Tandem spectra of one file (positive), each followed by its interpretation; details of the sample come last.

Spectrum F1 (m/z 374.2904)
mz:81.0700 int:17 <C6H9+>
mz:83.0856 int:7 <C6H11+>
mz:93.0700 int:11 <C7H9+>
mz:95.0856 int:15 <C7H11+>
mz:97.1012 int:21 <C7H13+>
mz:98.1045 int:9
mz:107.0855 int:11 <C8H11+>
mz:109.1013 int:10 <C8H13+>
mz:111.0441 int:10 <C6H7O2+>
mz:111.1169 int:6 <C8H15+>
mz:121.1012 int:15 <C9H13+>
mz:123.1169 int:6 <C9H15+>
mz:125.0962 int:24 <C8H13O+>
mz:126.0996 int:15
mz:135.0804 int:7 <C9H11O+>
mz:135.1169 int:9 <C10H15+>
mz:139.1118 int:28 <C9H15O+>
mz:140.1153 int:15
mz:141.1275 int:10 <C9H17O+>
mz:153.0911 int:8 <C9H13O2+>
mz:171.1382 int:7 <C10H19O2+>
mz:172.1417 int:6
mz:195.1378 int:11 <C12H19O2+>
mz:203.1277 int:26 <C10H19O4+>
mz:204.1314 int:27
mz:219.2108 int:7
mz:229.1959 int:6 <C17H25+>
mz:237.2215 int:25 <C16H29O+>
mz:247.2061 int:15 <C17H27O+>
mz:265.2164 int:38 <C17H29O2+>
mz:275.2007 int:19 <C18H27O2+>
mz:293.2113 int:68 <C18H29O3+>
mz:297.2427 int:6 <C18H33O3+>
mz:307.2272 int:8 <C19H31O3+>
mz:311.2219 int:100 <C18H31O4+>
mz:325.2379 int:31 <C19H33O4+>
Call: Likely formula C20H36O5 ([M+NH4]+, ion C20H40NO5+). Confidence 0.96. tR 653 s.

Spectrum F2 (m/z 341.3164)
mz:85.0761 int:33 <C4H9N2+>
mz:86.0601 int:100 <C4H8NO+>
mz:103.0866 int:51 <C4H11N2O+>
mz:281.2952 int:17 <C18H37N2+>
mz:282.2792 int:20 <C18H36NO+>
mz:299.3055 int:2
mz:323.3057 int:2
mz:341.3156 int:11 <precursor>
Call: Likely formula C20H40N2O2 ([M+H]+, ion C20H41N2O2+). Confidence 0.99. tR 656 s.
Ranked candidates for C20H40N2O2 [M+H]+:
  0.20 CCCCCCCCCCCCCCCC(=O)NCCNC(C)=O (in silico)
  0.80 other

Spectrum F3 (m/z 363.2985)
mz:81.0701 int:1 <C6H9+>
mz:83.0859 int:1
mz:85.1013 int:3 <C6H13+>
mz:89.0598 int:22
mz:93.0699 int:1 <C7H9+>
mz:95.0490 int:1 <C6H7O+>
mz:95.0856 int:1 <C7H11+>
mz:97.0648 int:1
mz:97.1011 int:1 <C7H13+>
mz:107.0708 int:2
mz:107.0856 int:1
mz:109.1012 int:1
mz:111.0802 int:1
mz:111.1167 int:1
mz:119.0855 int:1
mz:123.0804 int:1 <C8H11O+>
mz:123.1170 int:1
mz:131.0857 int:1
mz:133.0860 int:7
mz:137.0962 int:1
mz:151.0965 int:1
mz:153.0698 int:1
mz:159.1170 int:1
mz:163.1122 int:1
mz:175.1478 int:1
mz:177.1129 int:2
mz:195.1229 int:4
mz:203.1429 int:1
mz:251.0468 int:10
mz:331.2259 int:1
mz:363.2984 int:100 <precursor>
Call: Likely formula C20H40N2O2 ([M+Na]+, ion C20H40N2NaO2+). This ion alone may not settle the call. Confidence 0.92. tR 657 s.

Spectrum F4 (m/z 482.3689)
mz:85.1013 int:14 <C6H13+>
mz:87.0442 int:2
mz:89.0598 int:32 <C4H9O2+>
mz:97.1012 int:2
mz:103.0754 int:3
mz:117.0547 int:100 <C5H9O3+>
mz:133.0860 int:13 <C6H13O3+>
mz:161.0809 int:8 <C7H13O4+>
mz:177.1122 int:5 <C8H17O4+>
mz:243.2319 int:4 <C15H31O2+>
mz:283.1750 int:3
mz:287.2590 int:2
mz:311.1702 int:5 <C13H27O8+>
mz:437.3476 int:2
mz:482.3731 int:5 <precursor>
Call: Likely formula C24H48O8 ([M+NH4]+, ion C24H52NO8+). Likely class: Carboxylic acids and derivatives. Confidence 0.97. tR 657 s.
Ranked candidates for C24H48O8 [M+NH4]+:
  0.17 CCCCCCCCCCCOCCOCCOCCOCCOCCOCC(=O)OC (in silico)
  0.83 other

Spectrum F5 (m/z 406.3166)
mz:81.0701 int:8 <C6H9+>
mz:83.0493 int:12 <C5H7O+>
mz:83.0856 int:7 <C6H11+>
mz:87.0440 int:3
mz:89.0598 int:8
mz:95.0855 int:15 <C7H11+>
mz:97.0648 int:11 <C6H9O+>
mz:101.0598 int:5 <C5H9O2+>
mz:109.1012 int:12 <C8H13+>
mz:111.0441 int:68 <C6H7O2+>
mz:111.0804 int:3
mz:113.0597 int:4 <C6H9O2+>
mz:115.0754 int:46 <C6H11O2+>
mz:121.1010 int:3
mz:123.1170 int:4
mz:127.0753 int:9 <C7H11O2+>
mz:129.0546 int:47 <C6H9O3+>
mz:143.0703 int:67 <C7H11O3+>
mz:147.0654 int:3
mz:151.0966 int:9 <C6H15O4+>
mz:161.0809 int:100 <C7H13O4+>
mz:163.1480 int:3
mz:165.1636 int:3
mz:175.0966 int:32 <C8H15O4+>
mz:183.1743 int:3
mz:215.1278 int:26 <C11H19O4+>
mz:229.1952 int:5
mz:245.1385 int:11
mz:247.2055 int:4
mz:275.2008 int:12 <C18H27O2+>
mz:293.2113 int:10 <C18H29O3+>
mz:305.2686 int:8 <C17H37O4+>
mz:325.2375 int:57 <C19H33O4+>
mz:342.2645 int:6 <C19H36NO4+>
mz:343.2479 int:12 <C19H35O5+>
mz:357.2636 int:10 <C20H37O5+>
Call: Likely formula C21H40O6 ([M+NH4]+, ion C21H44NO6+). Confidence 0.93. tR 658 s.

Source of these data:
Source given for the study: environmental samples
Mass spectrometer: Q Exactive
Sample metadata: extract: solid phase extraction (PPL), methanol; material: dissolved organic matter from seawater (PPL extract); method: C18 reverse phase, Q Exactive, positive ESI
Study: Lab ETNP 2017 and 2018
